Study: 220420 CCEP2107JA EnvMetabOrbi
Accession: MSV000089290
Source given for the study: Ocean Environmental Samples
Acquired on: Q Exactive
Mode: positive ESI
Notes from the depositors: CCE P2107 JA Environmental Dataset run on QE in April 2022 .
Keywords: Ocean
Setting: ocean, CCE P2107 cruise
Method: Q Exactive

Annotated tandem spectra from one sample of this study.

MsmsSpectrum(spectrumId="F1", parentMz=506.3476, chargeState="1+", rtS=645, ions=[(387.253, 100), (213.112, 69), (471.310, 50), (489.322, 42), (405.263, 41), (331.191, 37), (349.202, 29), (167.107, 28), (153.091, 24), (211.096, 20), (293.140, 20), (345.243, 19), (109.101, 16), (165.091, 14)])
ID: Likely formula C29H44O6 ([M+NH4]+, ion C29H48NO6+). (p = 0.97)

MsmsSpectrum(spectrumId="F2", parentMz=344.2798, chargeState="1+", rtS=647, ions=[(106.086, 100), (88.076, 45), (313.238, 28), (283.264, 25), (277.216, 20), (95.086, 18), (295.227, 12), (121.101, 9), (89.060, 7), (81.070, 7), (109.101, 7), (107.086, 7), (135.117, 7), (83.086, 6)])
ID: Composition C19H38NO4+; not identified further. (p = 1.00)

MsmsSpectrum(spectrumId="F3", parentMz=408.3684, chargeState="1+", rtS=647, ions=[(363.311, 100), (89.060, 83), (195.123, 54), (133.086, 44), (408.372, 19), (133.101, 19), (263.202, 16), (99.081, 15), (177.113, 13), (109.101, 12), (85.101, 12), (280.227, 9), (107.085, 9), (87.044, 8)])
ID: Likely formula C22H46O5 ([M+NH4]+, ion C22H50NO5+). Likely class: Organooxygen compounds. (p = 0.91).
Chance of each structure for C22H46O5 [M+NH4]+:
- 2-[2-[2-(2-tetradecoxyethoxy)ethoxy]ethoxy]ethanol, CCCCCCCCCCCCCCOCCOCCOCCOCCO 50%
- other 50%

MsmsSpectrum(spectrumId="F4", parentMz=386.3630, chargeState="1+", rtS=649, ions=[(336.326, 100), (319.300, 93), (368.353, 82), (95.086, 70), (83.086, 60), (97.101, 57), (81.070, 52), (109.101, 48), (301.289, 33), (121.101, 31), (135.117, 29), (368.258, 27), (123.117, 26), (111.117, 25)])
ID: Likely formula C23H47NO3 ([M+H]+, ion C23H48NO3+). Likely class: Fatty Acyls. (p = 0.87)

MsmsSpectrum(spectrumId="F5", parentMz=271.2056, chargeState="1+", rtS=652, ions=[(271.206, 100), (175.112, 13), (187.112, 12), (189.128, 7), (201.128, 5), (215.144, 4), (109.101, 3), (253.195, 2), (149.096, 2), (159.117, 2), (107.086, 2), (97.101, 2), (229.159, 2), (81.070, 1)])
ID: Composition C19H27O+; not identified further. (p = 1.00)

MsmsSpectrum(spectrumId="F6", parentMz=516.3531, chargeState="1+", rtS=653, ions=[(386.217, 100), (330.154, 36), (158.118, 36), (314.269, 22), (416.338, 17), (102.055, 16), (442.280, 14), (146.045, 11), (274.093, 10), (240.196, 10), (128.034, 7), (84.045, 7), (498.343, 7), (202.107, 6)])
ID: Likely formula C27H49NO8 ([M+H]+, ion C27H50NO8+). (p = 0.73)

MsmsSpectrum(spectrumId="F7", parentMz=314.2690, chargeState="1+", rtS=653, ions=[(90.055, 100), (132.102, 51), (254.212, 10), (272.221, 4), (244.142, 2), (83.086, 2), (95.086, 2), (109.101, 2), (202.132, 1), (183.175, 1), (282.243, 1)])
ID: Composition C18H36NO3+; not identified further. Likely class: Carboxylic acids and derivatives. (p = 1.00)

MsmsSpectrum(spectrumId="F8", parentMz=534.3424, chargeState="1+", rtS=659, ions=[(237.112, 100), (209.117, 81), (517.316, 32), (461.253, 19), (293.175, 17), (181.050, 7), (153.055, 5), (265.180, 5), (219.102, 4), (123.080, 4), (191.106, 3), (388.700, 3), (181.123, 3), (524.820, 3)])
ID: Likely formula C30H44O7 ([M+NH4]+, ion C30H48NO7+). (p = 0.93)
